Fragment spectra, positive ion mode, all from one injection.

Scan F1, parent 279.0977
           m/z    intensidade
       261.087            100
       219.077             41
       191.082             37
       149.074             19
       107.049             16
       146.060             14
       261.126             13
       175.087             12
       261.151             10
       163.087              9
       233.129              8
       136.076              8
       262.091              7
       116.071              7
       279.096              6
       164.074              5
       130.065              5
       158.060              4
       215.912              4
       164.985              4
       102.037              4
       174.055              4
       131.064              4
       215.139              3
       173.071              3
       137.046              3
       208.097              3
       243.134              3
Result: Likely formula C13H14N2O5 ([M+H]+, ion C13H15N2O5+). Likely class: Carboxylic acids and derivatives. Estimated probability 0.98. Eluted at 36 s.
Assigned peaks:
  107.049: C7H7O+ (C6H8N2O4 lost)
  116.071: C5H10NO2+ (C8H5NO3 lost)
  130.065: C9H8N+ (C4H7NO5 lost)
  136.076: C8H10NO+ (C5H5NO4 lost)
  146.060: C9H8NO+ (C4H7NO4 lost)
  158.060: C10H8NO+ (C3H7NO4 lost)
  163.087: C9H11N2O+ (C4H4O4 lost)
  175.087: C10H11N2O+ (C3H4O4 lost)
  191.082: C10H11N2O2+ (C3H4O3 lost)
  219.077: C11H11N2O3+ (C2H4O2 lost)
  261.087: C13H13N2O4+ (H2O lost)
  279.096: C13H15N2O5+ precursor

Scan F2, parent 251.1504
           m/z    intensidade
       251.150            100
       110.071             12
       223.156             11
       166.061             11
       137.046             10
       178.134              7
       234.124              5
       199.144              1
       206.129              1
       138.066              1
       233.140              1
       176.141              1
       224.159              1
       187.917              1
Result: Likely formula C12H18N4O2 ([M+H]+, ion C12H19N4O2+). Estimated probability 0.92. Eluted at 37 s.
Assigned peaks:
  110.071: C5H8N3+ (C7H11NO2 lost)
  137.046: C5H5N4O+ (C7H14O lost)
  138.066: C6H8N3O+ (C6H11NO lost)
  166.061: C7H8N3O2+ (C5H11N lost)
  178.134: C10H16N3+ (C2H3NO2 lost)
  206.129: C11H16N3O+ (CH3NO lost)
  223.156: C11H19N4O+ (CO lost)
  233.140: C12H17N4O+ (H2O lost)
  234.124: C12H16N3O2+ (NH3 lost)
  251.150: C12H19N4O2+ precursor
Chance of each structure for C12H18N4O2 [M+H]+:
  Cyclo(histidyl-leucyl), CC(C)CC1NC(=O)C(Cc2cnc[nH]2)NC1=O, p=20%
  other, p=80%

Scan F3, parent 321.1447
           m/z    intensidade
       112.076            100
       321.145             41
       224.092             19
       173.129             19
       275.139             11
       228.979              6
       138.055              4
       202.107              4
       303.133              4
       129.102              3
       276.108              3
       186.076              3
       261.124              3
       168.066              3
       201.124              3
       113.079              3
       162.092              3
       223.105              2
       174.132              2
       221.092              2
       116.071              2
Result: Likely formula C16H20N2O5 ([M+H]+, ion C16H21N2O5+). Estimated probability 0.97. Eluted at 37 s.
Assigned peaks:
  112.076: C6H10NO+
  138.055: C7H8NO2+ (C9H13NO3 lost)
  173.129: C8H17N2O2+ (C8H4O3 lost)
  202.107: C9H16NO4+ (C7H5NO lost)
  224.092: C11H14NO4+ (C5H7NO lost)
  275.139: C15H19N2O3+ (CH2O2 lost)
  321.145: C16H21N2O5+ precursor

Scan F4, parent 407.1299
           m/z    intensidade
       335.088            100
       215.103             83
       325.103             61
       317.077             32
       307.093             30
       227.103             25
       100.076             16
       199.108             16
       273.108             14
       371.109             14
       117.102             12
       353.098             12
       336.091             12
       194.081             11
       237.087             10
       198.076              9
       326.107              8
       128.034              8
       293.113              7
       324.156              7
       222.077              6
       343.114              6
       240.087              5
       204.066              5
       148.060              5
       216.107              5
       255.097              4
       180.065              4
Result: Likely formula C15H22N2O11 ([M+H]+, ion C15H23N2O11+). Estimated probability 0.96. Eluted at 38 s.
Assigned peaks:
  100.076: C5H10NO+
  117.102: C5H13N2O+
  128.034: C5H6NO3+
  148.060: C5H10NO4+
  180.065: C9H10NO3+
  194.081: C10H12NO3+
  198.076: C9H12NO4+
  199.108: C9H15N2O3+
  204.066: C11H10NO3+
  215.103: C9H15N2O4+ (C6H8O7 lost)
  222.077: C11H12NO4+ (C4H11NO7 lost)
  227.103: C10H15N2O4+ (C5H8O7 lost)
  237.087: C11H13N2O4+ (C4H10O7 lost)
  240.087: C11H14NO5+ (C4H9NO6 lost)
  255.097: C11H15N2O5+ (C4H8O6 lost)
  273.108: C11H17N2O6+ (C4H6O5 lost)
  293.113: C14H17N2O5+ (CH6O6 lost)
  307.093: C14H15N2O6+ (CH8O5 lost)
  317.077: C15H13N2O6+ (H10O5 lost)
  325.103: C14H17N2O7+ (CH6O4 lost)
  335.088: C15H15N2O7+ (H8O4 lost)
  343.114: C14H19N2O8+ (CH2O2 + H2O lost)
  353.098: C15H17N2O8+ (3 H2O lost)
  371.109: C15H19N2O9+ (2 H2O lost)

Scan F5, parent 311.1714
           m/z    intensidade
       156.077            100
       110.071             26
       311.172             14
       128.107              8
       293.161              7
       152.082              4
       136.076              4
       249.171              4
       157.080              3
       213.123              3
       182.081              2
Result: Level 3: related to the [M+H]+ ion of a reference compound, CCCCC(=O)NC(Cc1c[nH]cn1)C(=O)O, with +C3H5NO (+71.0371 Da). So [M+H]+ of C14H22N4O4. The scaffold is a hypothesis. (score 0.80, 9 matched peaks). Eluted at 41 s.
Assigned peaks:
  110.071: C5H8N3+
  128.107: C7H14NO+ (C7H9N3O3 lost)
  136.076: C8H10NO+ (C6H13N3O3 lost)
  156.077: C6H10N3O2+ (C8H13NO2 lost)
  182.081: C9H12NO3+ (C5H11N3O lost)
  293.161: C14H21N4O3+ (H2O lost)
  311.172: C14H23N4O4+ precursor

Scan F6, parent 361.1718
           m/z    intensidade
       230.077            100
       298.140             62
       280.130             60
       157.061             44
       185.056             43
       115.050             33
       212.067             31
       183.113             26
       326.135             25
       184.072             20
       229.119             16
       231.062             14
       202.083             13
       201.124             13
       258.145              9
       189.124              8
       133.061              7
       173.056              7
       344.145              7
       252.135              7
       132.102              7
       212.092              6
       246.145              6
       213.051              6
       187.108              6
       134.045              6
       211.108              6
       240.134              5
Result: Likely formula C14H24N4O7 ([M+H]+, ion C14H25N4O7+). Estimated probability 0.99. Eluted at 41 s.
Assigned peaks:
  115.050: C4H7N2O2+
  132.102: C6H14NO2+
  133.061: C4H9N2O3+
  134.045: C4H8NO4+
  157.061: C6H9N2O3+
  173.056: C6H9N2O4+ (C8H16N2O3 lost)
  183.113: C9H15N2O2+ (C5H10N2O5 lost)
  184.072: C7H10N3O3+ (C7H15NO4 lost)
  185.056: C7H9N2O4+ (C7H16N2O3 lost)
  187.108: C8H15N2O3+ (C6H10N2O4 lost)
  189.124: C8H17N2O3+ (C6H8N2O4 lost)
  201.124: C9H17N2O3+ (C5H8N2O4 lost)
  202.083: C7H12N3O4+ (C7H13NO3 lost)
  211.108: C10H15N2O3+ (C4H10N2O4 lost)
  212.067: C8H10N3O4+ (C6H15NO3 lost)
  212.092: C10H14NO4+ (C4H11N3O3 lost)
  213.051: C8H9N2O5+ (C6H16N2O2 lost)
  229.119: C10H17N2O4+ (C4H8N2O3 lost)
  230.077: C8H12N3O5+ (C6H13NO2 lost)
  231.062: C8H11N2O6+ (C6H14N2O lost)
  240.134: C11H18N3O3+ (C3H7NO4 lost)
  246.145: C10H20N3O4+ (C4H5NO3 lost)
  252.135: C12H18N3O3+ (C2H7NO4 lost)
  258.145: C11H20N3O4+ (C3H5NO3 lost)
  280.130: C13H18N3O4+ (CH7NO3 lost)
  298.140: C13H20N3O5+ (CH5NO2 lost)
  326.135: C14H20N3O6+ (H2O + NH3 lost)
  344.145: C14H22N3O7+ (NH3 lost)

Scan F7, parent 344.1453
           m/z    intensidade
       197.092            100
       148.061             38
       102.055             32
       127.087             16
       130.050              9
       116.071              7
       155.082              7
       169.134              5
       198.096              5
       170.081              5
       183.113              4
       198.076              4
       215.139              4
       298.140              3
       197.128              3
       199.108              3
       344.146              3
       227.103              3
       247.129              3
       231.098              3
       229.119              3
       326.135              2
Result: Likely formula C14H21N3O7 ([M+H]+, ion C14H22N3O7+). Estimated probability 0.96. Eluted at 45 s.
Assigned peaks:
  102.055: C4H8NO2+
  116.071: C5H10NO2+
  127.087: C6H11N2O+
  130.050: C5H8NO3+
  148.061: C5H10NO4+ (C9H12N2O3 lost)
  155.082: C7H11N2O2+ (C7H11NO5 lost)
  169.134: C9H17N2O+ (C5H5NO6 lost)
  170.081: C8H12NO3+ (C6H10N2O4 lost)
  183.113: C9H15N2O2+ (C5H7NO5 lost)
  197.092: C9H13N2O3+ (C5H9NO4 lost)
  344.146: C14H22N3O7+ precursor

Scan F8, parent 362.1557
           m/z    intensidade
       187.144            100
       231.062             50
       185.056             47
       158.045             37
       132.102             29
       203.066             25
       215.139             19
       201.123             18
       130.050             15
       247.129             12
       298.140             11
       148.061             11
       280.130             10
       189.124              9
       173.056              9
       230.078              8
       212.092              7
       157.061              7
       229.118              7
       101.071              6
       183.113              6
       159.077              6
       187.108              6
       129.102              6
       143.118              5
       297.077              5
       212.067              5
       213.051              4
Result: Likely formula C14H23N3O8 ([M+H]+, ion C14H24N3O8+). Estimated probability 0.99. Eluted at 53 s.
Assigned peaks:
  101.071: C4H9N2O+
  129.102: C6H13N2O+
  130.050: C5H8NO3+
  132.102: C6H14NO2+
  143.118: C7H15N2O+
  148.061: C5H10NO4+
  157.061: C6H9N2O3+
  158.045: C6H8NO4+
  159.077: C6H11N2O3+
  173.056: C6H9N2O4+ (C8H15NO4 lost)
  183.113: C9H15N2O2+ (C5H9NO6 lost)
  185.056: C7H9N2O4+ (C7H15NO4 lost)
  187.108: C8H15N2O3+ (C6H9NO5 lost)
  187.144: C9H19N2O2+ (C5H5NO6 lost)
  189.124: C8H17N2O3+ (C6H7NO5 lost)
  201.123: C9H17N2O3+ (C5H7NO5 lost)
  203.066: C7H11N2O5+ (C7H13NO3 lost)
  212.067: C8H10N3O4+ (C6H14O4 lost)
  212.092: C10H14NO4+ (C4H10N2O4 lost)
  213.051: C8H9N2O5+ (C6H15NO3 lost)
  215.139: C10H19N2O3+ (C4H5NO5 lost)
  229.118: C10H17N2O4+ (C4H7NO4 lost)
  230.078: C8H12N3O5+ (C6H12O3 lost)
  231.062: C8H11N2O6+ (C6H13NO2 lost)
  247.129: C10H19N2O5+ (C4H5NO3 lost)
  280.130: C13H18N3O4+ (CH6O4 lost)
  298.140: C13H20N3O5+ (CH2O2 + H2O lost)
Chance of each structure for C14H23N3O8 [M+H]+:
  Asp-Asp-Ile, CCC(C)C(NC(=O)C(CC(=O)O)NC(=O)C(N)CC(=O)O)C(=O)O, p=12%
  Asp-Asp-Leu, CC(C)CC(NC(=O)C(CC(=O)O)NC(=O)C(N)CC(=O)O)C(=O)O, p=7%
  other, p=81%

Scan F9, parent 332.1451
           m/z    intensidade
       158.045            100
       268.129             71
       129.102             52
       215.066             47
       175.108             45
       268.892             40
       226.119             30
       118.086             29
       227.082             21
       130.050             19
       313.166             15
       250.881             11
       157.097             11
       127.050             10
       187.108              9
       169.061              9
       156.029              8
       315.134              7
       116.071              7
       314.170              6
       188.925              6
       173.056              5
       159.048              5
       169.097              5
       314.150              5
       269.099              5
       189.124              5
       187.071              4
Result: Likely formula C13H21N3O7 ([M+H]+, ion C13H22N3O7+). Estimated probability 0.99. Eluted at 54 s.
Assigned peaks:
  116.071: C5H10NO2+
  118.086: C5H12NO2+
  127.050: C5H7N2O2+
  129.102: C6H13N2O+
  130.050: C5H8NO3+
  156.029: C6H6NO4+ (C7H16N2O3 lost)
  157.097: C7H13N2O2+ (C6H9NO5 lost)
  158.045: C6H8NO4+ (C7H14N2O3 lost)
  169.061: C7H9N2O3+ (C6H13NO4 lost)
  169.097: C8H13N2O2+ (C5H9NO5 lost)
  173.056: C6H9N2O4+ (C7H13NO3 lost)
  175.108: C7H15N2O3+ (C6H7NO4 lost)
  187.071: C7H11N2O4+ (C6H11NO3 lost)
  187.108: C8H15N2O3+ (C5H7NO4 lost)
  189.124: C8H17N2O3+ (C5H5NO4 lost)
  215.066: C8H11N2O5+ (C5H11NO2 lost)
  226.119: C10H16N3O3+ (C3H6O4 lost)
  268.129: C12H18N3O4+ (CH2O2 + H2O lost)
Chance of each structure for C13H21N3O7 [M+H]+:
  CC(=O)NC(CC(=O)O)C(=O)NCC(=O)NC(C(=O)O)C(C)C (in silico), p=12%
  other, p=88%

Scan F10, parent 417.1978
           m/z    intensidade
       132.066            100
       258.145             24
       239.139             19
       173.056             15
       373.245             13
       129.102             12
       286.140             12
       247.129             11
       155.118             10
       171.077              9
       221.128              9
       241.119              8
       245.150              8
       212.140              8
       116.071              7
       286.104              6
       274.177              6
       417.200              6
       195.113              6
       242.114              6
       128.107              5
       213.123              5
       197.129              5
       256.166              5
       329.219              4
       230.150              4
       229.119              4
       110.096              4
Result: Likely formula C17H28N4O8 ([M+H]+, ion C17H29N4O8+). Estimated probability 0.94. Eluted at 57 s.
Assigned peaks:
  110.096: C7H12N+
  116.071: C5H10NO2+
  128.107: C7H14NO+
  129.102: C6H13N2O+
  132.066: C5H10NO3+
  155.118: C8H15N2O+
  171.077: C7H11N2O3+
  173.056: C6H9N2O4+
  195.113: C10H15N2O2+
  197.129: C10H17N2O2+
  212.140: C10H18N3O2+
  213.123: C10H17N2O3+
  221.128: C12H17N2O2+ (C5H12N2O6 lost)
  229.119: C10H17N2O4+ (C7H12N2O4 lost)
  230.150: C10H20N3O3+ (C7H9NO5 lost)
  239.139: C12H19N2O3+ (C5H10N2O5 lost)
  241.119: C11H17N2O4+ (C6H12N2O4 lost)
  242.114: C10H16N3O4+ (C7H13NO4 lost)
  245.150: C11H21N2O4+ (C6H8N2O4 lost)
  247.129: C10H19N2O5+ (C7H10N2O3 lost)
  256.166: C12H22N3O3+ (C5H7NO5 lost)
  258.145: C11H20N3O4+ (C6H9NO4 lost)
  274.177: C12H24N3O4+ (C5H5NO4 lost)
  286.104: C11H16N3O6+ (C6H13NO2 lost)
  286.140: C12H20N3O5+ (C5H9NO3 lost)
  329.219: C15H29N4O4+ (C2O4 lost)
  417.200: C17H29N4O8+ precursor
Chance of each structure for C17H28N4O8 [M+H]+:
  CCC(C)C(NC(=O)C(CC(=O)O)NC(=O)CN)C(=O)N1CC(O)CC1C(=O)O (in silico), p=15%
  other, p=85%

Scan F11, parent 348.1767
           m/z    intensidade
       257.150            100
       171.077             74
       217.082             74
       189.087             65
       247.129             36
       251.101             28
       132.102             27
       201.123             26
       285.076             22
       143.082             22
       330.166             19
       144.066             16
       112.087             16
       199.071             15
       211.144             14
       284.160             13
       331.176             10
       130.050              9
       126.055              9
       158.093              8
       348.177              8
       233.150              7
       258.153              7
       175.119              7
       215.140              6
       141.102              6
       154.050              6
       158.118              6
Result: Likely formula C14H25N3O7 ([M+H]+, ion C14H26N3O7+). Estimated probability 0.96. Eluted at 60 s.
Assigned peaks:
  112.087: C5H10N3+
  126.055: C6H8NO2+
  130.050: C5H8NO3+
  132.102: C6H14NO2+
  141.102: C7H13N2O+
  143.082: C6H11N2O2+
  144.066: C6H10NO3+
  154.050: C7H8NO3+ (C7H18N2O4 lost)
  158.093: C6H12N3O2+ (C8H14O5 lost)
  158.118: C8H16NO2+ (C6H10N2O5 lost)
  171.077: C7H11N2O3+ (C7H15NO4 lost)
  189.087: C7H13N2O4+ (C7H13NO3 lost)
  199.071: C8H11N2O4+ (C6H15NO3 lost)
  201.123: C9H17N2O3+ (C5H9NO4 lost)
  211.144: C11H19N2O2+ (C3H7NO5 lost)
  215.140: C10H19N2O3+ (C4H7NO4 lost)
  217.082: C8H13N2O5+ (C6H13NO2 lost)
  233.150: C10H21N2O4+ (C4H5NO3 lost)
  247.129: C10H19N2O5+ (C4H7NO2 lost)
  257.150: C12H21N2O4+ (C2H5NO3 lost)
  284.160: C13H22N3O4+ (CH2O2 + H2O lost)
  330.166: C14H24N3O6+ (H2O lost)
  348.177: C14H26N3O7+ precursor

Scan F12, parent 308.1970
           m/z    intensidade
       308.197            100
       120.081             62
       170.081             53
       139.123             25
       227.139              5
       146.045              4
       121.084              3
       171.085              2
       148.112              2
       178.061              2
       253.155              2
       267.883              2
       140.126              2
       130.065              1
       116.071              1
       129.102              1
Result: The ion is C16H26N3O3+. Estimated probability 0.92. Eluted at 62 s.
Assigned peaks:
  120.081: C8H10N+ (C8H16N2O3 lost)
  139.123: C8H15N2+ (C8H11NO3 lost)
  170.081: C8H12NO3+ (C8H14N2 lost)
  227.139: C11H19N2O3+ (C5H7N lost)
  308.197: C16H26N3O3+ precursor

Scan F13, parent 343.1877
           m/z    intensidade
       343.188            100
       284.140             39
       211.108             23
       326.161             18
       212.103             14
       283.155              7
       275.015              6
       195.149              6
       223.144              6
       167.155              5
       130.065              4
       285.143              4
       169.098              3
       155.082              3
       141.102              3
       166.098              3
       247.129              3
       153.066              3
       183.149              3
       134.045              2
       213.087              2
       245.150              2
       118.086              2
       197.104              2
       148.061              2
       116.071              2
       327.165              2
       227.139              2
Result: Likely formula C17H22N6O2 ([M+H]+, ion C17H23N6O2+). Estimated probability 0.97. Eluted at 67 s.
Assigned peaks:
  116.071: C5H10NO2+
  118.086: C5H12NO2+
  130.065: C9H8N+
  141.102: C7H13N2O+
  153.066: C7H9N2O2+ (C10H14N4 lost)
  155.082: C7H11N2O2+ (C10H12N4 lost)
  166.098: C8H12N3O+ (C9H11N3O lost)
  167.155: C10H19N2+ (C7H4N4O2 lost)
  169.098: C8H13N2O2+ (C9H10N4 lost)
  183.149: C10H19N2O+ (C7H4N4O lost)
  195.149: C11H19N2O+ (C6H4N4O lost)
  197.104: C8H13N4O2+ (C9H10N2 lost)
  223.144: C12H19N2O2+ (C5H4N4 lost)
  283.155: C16H19N4O+ (CH4N2O lost)
  284.140: C16H18N3O2+ (CH5N3 lost)
  326.161: C17H20N5O2+ (NH3 lost)
  343.188: C17H23N6O2+ precursor

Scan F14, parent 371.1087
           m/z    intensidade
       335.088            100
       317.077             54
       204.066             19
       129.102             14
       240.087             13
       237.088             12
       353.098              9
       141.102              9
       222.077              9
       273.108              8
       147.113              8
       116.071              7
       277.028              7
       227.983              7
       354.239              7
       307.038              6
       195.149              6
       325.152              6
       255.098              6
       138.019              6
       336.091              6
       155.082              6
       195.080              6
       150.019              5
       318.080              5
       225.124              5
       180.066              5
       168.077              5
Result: Ion formula probably C15H19N2O9+. Estimated probability 0.61. Eluted at 71 s.
Assigned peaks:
  116.071: C5H10NO2+
  129.102: C6H13N2O+
  138.019: C6H4NO3+
  141.102: C7H13N2O+
  150.019: C7H4NO3+
  155.082: C7H11N2O2+
  180.066: C9H10NO3+ (C6H9NO6 lost)
  195.080: C14H11O+ (CH8N2O8 lost)
  204.066: C11H10NO3+ (C4H9NO6 lost)
  222.077: C11H12NO4+ (C4H7NO5 lost)
  225.124: C11H17N2O3+ (C4H2O6 lost)
  237.088: C11H13N2O4+ (C4H6O5 lost)
  240.087: C11H14NO5+ (C4H5NO4 lost)
  255.098: C11H15N2O5+ (C4H4O4 lost)
  273.108: C11H17N2O6+ (C4H2O3 lost)
  317.077: C15H13N2O6+ (3 H2O lost)
  335.088: C15H15N2O7+ (2 H2O lost)
  353.098: C15H17N2O8+ (H2O lost)

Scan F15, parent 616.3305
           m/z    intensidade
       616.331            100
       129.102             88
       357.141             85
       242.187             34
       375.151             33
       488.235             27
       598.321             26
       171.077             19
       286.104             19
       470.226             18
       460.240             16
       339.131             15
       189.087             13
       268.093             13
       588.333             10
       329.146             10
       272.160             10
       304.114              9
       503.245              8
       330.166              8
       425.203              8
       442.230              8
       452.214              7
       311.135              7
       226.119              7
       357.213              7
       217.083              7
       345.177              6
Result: Likely formula C26H45N7O10 ([M+H]+, ion C26H46N7O10+). Estimated probability 0.97. Eluted at 86 s.
Assigned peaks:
  129.102: C6H13N2O+
  171.077: C7H11N2O3+
  189.087: C7H13N2O4+
  226.119: C10H16N3O3+
  242.187: C12H24N3O2+
  268.093: C11H14N3O5+
  272.160: C12H22N3O4+
  286.104: C11H16N3O6+
  304.114: C11H18N3O7+
  329.146: C13H21N4O6+
  330.166: C14H24N3O6+
  339.131: C14H19N4O6+
  345.177: C14H25N4O6+
  357.141: C14H21N4O7+
  375.151: C14H23N4O8+
  425.203: C19H29N4O7+ (C7H17N3O3 lost)
  442.230: C19H32N5O7+ (C7H14N2O3 lost)
  452.214: C20H30N5O7+ (C6H16N2O3 lost)
  460.240: C19H34N5O8+ (C7H12N2O2 lost)
  470.226: C20H32N5O8+ (C6H14N2O2 lost)
  488.235: C20H34N5O9+ (C6H12N2O lost)
  503.245: C20H35N6O9+ (C6H11NO lost)
  588.333: C25H46N7O9+ (CO lost)
  598.321: C26H44N7O9+ (H2O lost)
  616.331: C26H46N7O10+ precursor

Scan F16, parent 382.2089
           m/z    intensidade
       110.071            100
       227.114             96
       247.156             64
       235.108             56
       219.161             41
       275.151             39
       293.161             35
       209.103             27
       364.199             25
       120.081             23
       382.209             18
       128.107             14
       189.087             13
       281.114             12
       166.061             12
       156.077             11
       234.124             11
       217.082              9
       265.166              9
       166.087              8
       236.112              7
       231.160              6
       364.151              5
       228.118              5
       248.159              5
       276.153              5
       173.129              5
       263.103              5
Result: Likely formula C17H27N5O5 ([M+H]+, ion C17H28N5O5+). Likely class: Polypeptides. Estimated probability 0.99. Eluted at 89 s.
Assigned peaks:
  110.071: C5H8N3+
  120.081: C8H10N+
  128.107: C7H14NO+
  156.077: C6H10N3O2+
  166.061: C7H8N3O2+
  166.087: C9H12NO2+
  173.129: C8H17N2O2+
  189.087: C7H13N2O4+ (C10H15N3O lost)
  209.103: C9H13N4O2+ (C8H15NO3 lost)
  217.082: C8H13N2O5+ (C9H15N3 lost)
  219.161: C12H19N4+ (C5H9NO5 lost)
  227.114: C9H15N4O3+ (C8H13NO2 lost)
  231.160: C13H19N4+ (C4H9NO5 lost)
  234.124: C12H16N3O2+ (C5H12N2O3 lost)
  235.108: C12H15N2O3+ (C5H13N3O2 lost)
  247.156: C13H19N4O+ (C4H9NO4 lost)
  263.103: C13H15N2O4+ (C4H13N3O lost)
  265.166: C13H21N4O2+ (C4H7NO3 lost)
  275.151: C14H19N4O2+ (C3H9NO3 lost)
  281.114: C13H17N2O5+ (C4H11N3 lost)
  293.161: C14H21N4O3+ (C3H7NO2 lost)
  364.199: C17H26N5O4+ (H2O lost)
  382.209: C17H28N5O5+ precursor

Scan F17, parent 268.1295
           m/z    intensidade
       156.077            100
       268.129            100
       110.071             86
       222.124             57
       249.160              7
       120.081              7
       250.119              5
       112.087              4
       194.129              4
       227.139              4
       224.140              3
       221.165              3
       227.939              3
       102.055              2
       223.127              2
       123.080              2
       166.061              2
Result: The ion is C12H18N3O4+. Likely class: Carboxylic acids and derivatives. Estimated probability 1.00. Eluted at 95 s.
Assigned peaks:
  110.071: C5H8N3+ (C7H10O4 lost)
  112.087: C5H10N3+ (C7H8O4 lost)
  120.081: C8H10N+ (C4H8N2O4 lost)
  156.077: C6H10N3O2+ (C6H8O2 lost)
  194.129: C10H16N3O+ (C2H2O3 lost)
  222.124: C11H16N3O2+ (CH2O2 lost)
  250.119: C12H16N3O3+ (H2O lost)
  268.129: C12H18N3O4+ precursor

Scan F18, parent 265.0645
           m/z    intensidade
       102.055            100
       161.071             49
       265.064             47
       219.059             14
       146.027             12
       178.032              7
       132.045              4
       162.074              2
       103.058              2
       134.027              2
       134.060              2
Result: Formula C12H12N2O3S ([M+H]+), rings plus double bonds: 8. No structure assigned. Eluted at 97 s.
Assigned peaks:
  102.055: C4H8NO2+ (C8H5NOS lost)
  146.027: C5H8NO2S+ (C7H5NO lost)
  161.071: C9H9N2O+ (C3H4O2S lost)
  178.032: C9H8NOS+ (C3H5NO2 lost)
  219.059: C11H11N2OS+ (CH2O2 lost)
  265.064: C12H13N2O3S+ precursor

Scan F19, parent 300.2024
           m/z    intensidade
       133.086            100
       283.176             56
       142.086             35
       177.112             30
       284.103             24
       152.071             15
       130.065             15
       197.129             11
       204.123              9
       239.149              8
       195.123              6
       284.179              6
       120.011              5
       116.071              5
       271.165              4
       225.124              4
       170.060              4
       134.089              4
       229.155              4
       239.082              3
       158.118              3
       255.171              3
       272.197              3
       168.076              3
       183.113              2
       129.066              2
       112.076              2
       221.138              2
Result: The ion is C12H30NO7+. Estimated probability 0.97. Eluted at 98 s.
Assigned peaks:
  133.086: C6H13O3+ (C6H17NO4 lost)
  152.071: C8H10NO2+ (C4H20O5 lost)
  195.123: C8H19O5+ (C4H11NO2 lost)
  204.123: C9H18NO4+ (C3H12O3 lost)
  239.149: C10H23O6+ (C2H7NO lost)
  283.176: C12H27O7+ (NH3 lost)

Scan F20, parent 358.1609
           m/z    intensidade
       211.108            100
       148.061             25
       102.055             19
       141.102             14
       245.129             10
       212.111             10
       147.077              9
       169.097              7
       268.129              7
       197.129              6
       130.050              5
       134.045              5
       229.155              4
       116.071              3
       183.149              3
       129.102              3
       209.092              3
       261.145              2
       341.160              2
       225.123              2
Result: Ion formula probably C15H24N3O7+. Estimated probability 0.53. Eluted at 99 s.
Assigned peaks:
  102.055: C4H8NO2+
  130.050: C5H8NO3+
  134.045: C4H8NO4+
  141.102: C7H13N2O+
  147.077: C5H11N2O3+
  148.061: C5H10NO4+
  169.097: C8H13N2O2+ (C7H11NO5 lost)
  197.129: C10H17N2O2+ (C5H7NO5 lost)
  211.108: C10H15N2O3+ (C5H9NO4 lost)
  245.129: C14H17N2O2+ (CH7NO5 lost)
  268.129: C12H18N3O4+ (C3H6O3 lost)

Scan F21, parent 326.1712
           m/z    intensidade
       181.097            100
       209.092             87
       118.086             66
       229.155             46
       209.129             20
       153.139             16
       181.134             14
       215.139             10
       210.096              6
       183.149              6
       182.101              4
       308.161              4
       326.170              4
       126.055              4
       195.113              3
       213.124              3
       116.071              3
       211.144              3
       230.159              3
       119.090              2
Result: Likely formula C15H23N3O5 ([M+H]+, ion C15H24N3O5+). Estimated probability 0.96. Eluted at 102 s.
Assigned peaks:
  118.086: C5H12NO2+
  153.139: C9H17N2+ (C6H7NO5 lost)
  181.097: C9H13N2O2+ (C6H11NO3 lost)
  181.134: C10H17N2O+ (C5H7NO4 lost)
  183.149: C10H19N2O+ (C5H5NO4 lost)
  209.092: C10H13N2O3+ (C5H11NO2 lost)
  209.129: C11H17N2O2+ (C4H7NO3 lost)
  215.139: C10H19N2O3+ (C5H5NO2 lost)
  229.155: C11H21N2O3+ (C4H3NO2 lost)
  326.170: C15H24N3O5+ precursor

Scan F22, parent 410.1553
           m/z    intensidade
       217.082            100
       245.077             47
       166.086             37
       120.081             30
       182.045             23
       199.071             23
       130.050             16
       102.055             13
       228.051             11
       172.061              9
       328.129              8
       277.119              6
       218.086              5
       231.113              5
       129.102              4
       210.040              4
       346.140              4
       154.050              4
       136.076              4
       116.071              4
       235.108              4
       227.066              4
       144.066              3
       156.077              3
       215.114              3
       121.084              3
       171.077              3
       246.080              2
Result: Likely formula C18H23N3O8 ([M+H]+, ion C18H24N3O8+). Estimated probability 1.00. Eluted at 103 s.
Assigned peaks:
  102.055: C4H8NO2+
  120.081: C8H10N+
  129.102: C6H13N2O+
  130.050: C5H8NO3+
  166.086: C9H12NO2+
  172.061: C7H10NO4+
  182.045: C8H8NO4+
  199.071: C8H11N2O4+
  210.040: C9H8NO5+
  217.082: C8H13N2O5+ (C10H11NO3 lost)
  228.051: C9H10NO6+ (C9H14N2O2 lost)
  231.113: C13H15N2O2+ (C5H9NO6 lost)
  245.077: C9H13N2O6+ (C9H11NO2 lost)
  277.119: C14H17N2O4+ (C4H7NO4 lost)
  328.129: C17H18N3O4+ (CH6O4 lost)
  346.140: C17H20N3O5+ (CH2O2 + H2O lost)
Chance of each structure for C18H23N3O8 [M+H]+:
  Asp-Glu-Phe, NC(CC(=O)O)C(=O)NC(CCC(=O)O)C(=O)NC(Cc1ccccc1)C(=O)O, p=46%
  other, p=54%

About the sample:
Organism or sample type: Chryseobacterium sp. YR221
Acquired on: Q Exactive
Medium: R2A
Material: culture supernatant
Extract: methanol-water (1:1)
Strain: Chryseobacterium sp. YR221
Method: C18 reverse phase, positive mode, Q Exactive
Project: Populus trees 153 microbial isolates
